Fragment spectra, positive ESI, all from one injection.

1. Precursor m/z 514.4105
247.206 1.00 = C17H27O+;
305.248 0.17;
135.081 0.10 = C9H11O+;
81.070 0.08 = C6H9+;
175.112 0.04 = C12H15O+;
497.383 0.04 = C29H53O6+ (loss of NH3);
193.122 0.04;
95.086 0.04;
109.101 0.04;
447.349 0.04;
133.065 0.04;
149.096 0.04;
177.128 0.03
Result: Likely formula C29H52O6 ([M+NH4]+, ion C29H56NO6+). Elutes at 11.3 min.

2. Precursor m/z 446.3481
189.112 1.00 = C9H17O4+;
83.086 0.42 = C6H11+;
111.081 0.31 = C7H11O+;
229.180 0.27 = C13H25O3+;
157.086 0.24 = C8H13O3+;
139.076 0.22 = C8H11O2+;
95.086 0.13 = C7H11+;
143.107 0.11 = C8H15O2+;
197.154 0.10 = C12H21O2+;
81.070 0.09 = C6H9+;
179.143 0.08 = C12H19O+;
161.133 0.06 = C12H17+;
119.086 0.06 = C9H11+;
135.117 0.06 = C10H15+;
171.102 0.06 = C9H15O3+;
169.160 0.05 = C11H21O+;
113.096 0.03;
105.070 0.03
Result: Likely formula C24H44O6 ([M+NH4]+, ion C24H48NO6+). Elutes at 11.3 min.

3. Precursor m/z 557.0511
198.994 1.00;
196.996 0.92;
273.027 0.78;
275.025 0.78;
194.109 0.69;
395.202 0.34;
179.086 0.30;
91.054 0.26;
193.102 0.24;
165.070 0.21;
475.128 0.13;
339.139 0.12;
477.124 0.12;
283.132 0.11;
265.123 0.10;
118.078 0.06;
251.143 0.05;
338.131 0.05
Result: No confident match or formula. Elutes at 11.3 min.

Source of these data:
Source given for the study: environmental samples
Instrument: Q-Exactive
Preparation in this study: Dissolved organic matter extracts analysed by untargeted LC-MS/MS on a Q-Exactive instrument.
Method: Q-Exactive LC-MS/MS
Material: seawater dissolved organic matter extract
Project: DOM Scripps Pier - 02162016
Accession: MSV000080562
